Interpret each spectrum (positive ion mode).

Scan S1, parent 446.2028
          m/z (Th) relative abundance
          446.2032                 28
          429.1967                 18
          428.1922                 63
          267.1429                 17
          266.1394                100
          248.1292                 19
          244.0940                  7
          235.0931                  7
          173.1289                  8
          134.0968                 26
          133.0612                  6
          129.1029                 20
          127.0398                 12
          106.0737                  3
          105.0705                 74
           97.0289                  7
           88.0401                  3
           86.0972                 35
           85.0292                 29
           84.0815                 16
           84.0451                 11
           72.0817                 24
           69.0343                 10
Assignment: Ion C20H32NO10+, likely [M+H]+ of C20H31NO10; structure open. RT 3.9 min.
Assigned peaks: m/z 69.0343 C4H5O+; m/z 72.0817 C4H10N+; m/z 84.0451 C4H6NO+; m/z 84.0815 C5H10N+; m/z 85.0292 C4H5O2+; m/z 86.0972 C5H12N+; m/z 97.0289 C5H5O2+; m/z 105.0705 C8H9+; m/z 127.0398 C6H7O3+; m/z 134.0968 C9H12N+; m/z 248.1292 C14H18NO3+; m/z 266.1394 C14H20NO4+; m/z 446.2032 C20H32NO10+ (precursor)

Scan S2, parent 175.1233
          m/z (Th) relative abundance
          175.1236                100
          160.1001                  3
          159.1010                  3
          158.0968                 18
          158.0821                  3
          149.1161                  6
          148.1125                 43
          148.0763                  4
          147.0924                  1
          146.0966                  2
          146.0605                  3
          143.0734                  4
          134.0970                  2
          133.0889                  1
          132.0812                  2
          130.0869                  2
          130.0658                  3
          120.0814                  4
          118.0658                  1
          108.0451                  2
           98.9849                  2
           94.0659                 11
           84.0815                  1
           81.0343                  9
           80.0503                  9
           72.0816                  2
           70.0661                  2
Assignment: Composition C11H15N2+; not identified further. Possibly formed in the source. RT 3.9 min.
Assigned peaks: m/z 70.0661 C4H8N+; m/z 80.0503 C5H6N+; m/z 94.0659 C6H8N+; m/z 120.0814 C8H10N+; m/z 130.0658 C9H8N+; m/z 132.0812 C9H10N+; m/z 134.0970 C9H12N+; m/z 148.1125 C10H14N+; m/z 158.0968 C11H12N+; m/z 175.1236 C11H15N2+ (precursor)

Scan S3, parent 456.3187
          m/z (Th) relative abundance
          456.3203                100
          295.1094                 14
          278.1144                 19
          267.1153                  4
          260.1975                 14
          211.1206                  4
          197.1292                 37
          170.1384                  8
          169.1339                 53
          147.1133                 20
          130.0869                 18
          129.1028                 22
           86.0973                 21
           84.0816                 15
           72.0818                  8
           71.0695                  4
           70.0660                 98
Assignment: Ion C22H42N5O5+, likely [M+H]+ of C22H41N5O5; structure open. RT 3.9 min.
Structure candidates for C22H41N5O5 [M+H]+, most likely first: CC(C)CC(NC(=O)C(NC(=O)C1CCCN1)C(C)C)C(=O)NC(CCCCN)C(=O)O (in silico): 6%; CCC(C)C(NC(=O)C(NC(=O)C1CCCN1)C(C)C)C(=O)NC(CCCCN)C(=O)O (in silico): 4%; other: 90%
Assigned peaks: m/z 70.0660 C4H8N+; m/z 72.0818 C4H10N+; m/z 84.0816 C5H10N+; m/z 86.0973 C5H12N+; m/z 129.1028 C6H13N2O+; m/z 130.0869 C6H12NO2+; m/z 147.1133 C6H15N2O2+; m/z 169.1339 C9H17N2O+; m/z 197.1292 C10H17N2O2+; m/z 260.1975 C12H26N3O3+; m/z 456.3203 C22H42N5O5+ (precursor)

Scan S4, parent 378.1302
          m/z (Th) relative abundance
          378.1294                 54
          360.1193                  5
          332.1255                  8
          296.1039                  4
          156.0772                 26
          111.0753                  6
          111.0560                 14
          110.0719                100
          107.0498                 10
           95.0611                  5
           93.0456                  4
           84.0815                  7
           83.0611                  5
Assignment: Ion C17H20N3O7+, likely [M+H]+ of C17H19N3O7; structure open. RT 3.9 min.
Structure candidates for C17H19N3O7 [M+H]+, most likely first: O=C(CC(O)(Cc1ccc(O)cc1)C(=O)O)NC(Cc1cnc[nH]1)C(=O)O (in silico): 6%; O=C(O)CC(O)(Cc1ccc(O)cc1)C(=O)NC(Cc1cnc[nH]1)C(=O)O (in silico): 4%; other: 90%
Assigned peaks: m/z 83.0611 C4H7N2+; m/z 84.0815 C5H10N+; m/z 95.0611 C5H7N2+; m/z 107.0498 C7H7O+; m/z 110.0719 C5H8N3+; m/z 111.0560 C5H7N2O+; m/z 156.0772 C6H10N3O2+; m/z 332.1255 C16H18N3O5+; m/z 378.1294 C17H20N3O7+ (precursor)

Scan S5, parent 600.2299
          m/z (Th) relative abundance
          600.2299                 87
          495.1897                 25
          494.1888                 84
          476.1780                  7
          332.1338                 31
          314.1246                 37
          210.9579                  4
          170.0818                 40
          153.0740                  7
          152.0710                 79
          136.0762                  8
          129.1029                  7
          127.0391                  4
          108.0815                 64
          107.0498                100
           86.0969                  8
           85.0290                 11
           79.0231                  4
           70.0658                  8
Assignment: Tentative composition C27H38NO14+. RT 3.9 min.
Assigned peaks: m/z 70.0658 C4H8N+; m/z 85.0290 C4H5O2+; m/z 86.0969 C5H12N+; m/z 107.0498 C7H7O+; m/z 108.0815 C7H10N+; m/z 127.0391 C6H7O3+; m/z 136.0762 C8H10NO+; m/z 152.0710 C8H10NO2+; m/z 170.0818 C8H12NO3+; m/z 314.1246 C14H20NO7+; m/z 476.1780 C20H30NO12+; m/z 494.1888 C20H32NO13+; m/z 600.2299 C27H38NO14+ (precursor)

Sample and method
Source: Cyrtopodium glutiniferum
Instrument: Q Exactive Plus
Study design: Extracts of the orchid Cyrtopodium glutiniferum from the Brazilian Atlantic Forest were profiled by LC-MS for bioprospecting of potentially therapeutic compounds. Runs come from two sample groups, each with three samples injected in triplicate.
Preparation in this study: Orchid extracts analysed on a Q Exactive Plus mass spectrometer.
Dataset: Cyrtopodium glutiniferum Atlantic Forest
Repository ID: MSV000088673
